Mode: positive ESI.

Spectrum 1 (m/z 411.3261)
{69.070, 421} C5H9+
{83.086, 118} C6H11+
{95.085, 45} C7H11+
{173.096, 655} C12H13O+
{175.112, 270} C12H15O+
{187.112, 65} C13H15O+
{191.107, 999} C12H15O2+
{215.143, 106} C15H19O+
{393.315, 291} C28H41O+ loss of H2O
{411.324, 281} C28H43O2+ precursor
Ion formula C28H43O2+; adduct and structure open. RT 8.4 min.
Possible structures (probability): Ergosterol peroxide, CC(C)C(C)C=CC(C)C1CCC2C1(C)CCC1C23C=CC2(CC(O)CCC12C)OO3 as [M+H-H2O]+ (0.26) | C=C(CCC(C)C1CCC2C3=C(CCC21C)C1(C)CCC(O)CC1=CC3=O)C(C)C as [M+H]+ (in silico) (0.12) | other (0.62)

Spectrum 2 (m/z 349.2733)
{81.070, 40} C6H9+
{95.086, 57} C7H11+
{109.065, 43} C7H9O+
{123.080, 112} C8H11O+
{179.143, 999} C12H19O+
{293.211, 63} C18H29O3+ loss of C4H8
{349.274, 750} C22H37O3+ precursor
Ion formula C22H37O3+; adduct and structure open. RT 7.9 min.

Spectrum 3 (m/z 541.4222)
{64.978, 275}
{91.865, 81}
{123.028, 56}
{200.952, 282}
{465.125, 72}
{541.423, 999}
No confident match or formula. RT 9.0 min.

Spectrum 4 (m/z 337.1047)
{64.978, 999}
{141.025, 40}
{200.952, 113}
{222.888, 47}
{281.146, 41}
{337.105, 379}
Not annotated. RT 8.1 min.

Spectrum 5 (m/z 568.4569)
{81.070, 143} C6H9+
{84.081, 82} C5H10N+
{102.091, 360} C5H12NO+
{123.099, 60}
{123.117, 313} C9H15+
{311.294, 567} C20H39O2+
{368.352, 999} C23H46NO2+
{505.980, 64}
{517.889, 65}
{568.456, 148} C33H62NO6+ precursor
C33H62NO6+; most likely C33H61NO6 as [M+H]+. No structure assigned. Likely class: Fatty Acyls. RT 8.2 min.
Possible structures for C33H61NO6 [M+H]+ (probability): CCCCCCCCCCCCCCCCCC(=O)OCCN1C(C)(C)CC(OC(=O)CCC(=O)O)CC1(C)C (in silico) (0.22) | other (0.78)

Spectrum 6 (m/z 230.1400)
{107.060, 41} C6H7N2+
{124.087, 120} C6H10N3+
{143.917, 32}
{148.087, 114} C8H10N3+ loss of C4H6N2
{189.113, 72} C10H13N4+ loss of C2H3N
{230.140, 999} C12H16N5+ precursor
Ion formula C12H16N5+; adduct and structure open. RT 8.2 min.

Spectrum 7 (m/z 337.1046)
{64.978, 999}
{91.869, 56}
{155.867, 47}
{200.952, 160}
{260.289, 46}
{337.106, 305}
No annotation. RT 8.5 min.

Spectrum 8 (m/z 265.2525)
{55.055, 328} C4H7+
{69.070, 795} C5H9+
{81.070, 667} C6H9+
{83.086, 512} C6H11+
{95.085, 714} C7H11+
{97.101, 558} C7H13+
{109.101, 497} C8H13+
{121.101, 405} C9H13+
{247.242, 430} C18H31+ loss of H2O
{265.252, 999} C18H33O+ precursor
C18H34O2, seen as [M+H-H2O]+: FA 18:1. Double-bond position and branching are not determined. RT 8.4 min.

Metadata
Source given for the study: environmental samples
Acquired on: Q Exactive
Preparation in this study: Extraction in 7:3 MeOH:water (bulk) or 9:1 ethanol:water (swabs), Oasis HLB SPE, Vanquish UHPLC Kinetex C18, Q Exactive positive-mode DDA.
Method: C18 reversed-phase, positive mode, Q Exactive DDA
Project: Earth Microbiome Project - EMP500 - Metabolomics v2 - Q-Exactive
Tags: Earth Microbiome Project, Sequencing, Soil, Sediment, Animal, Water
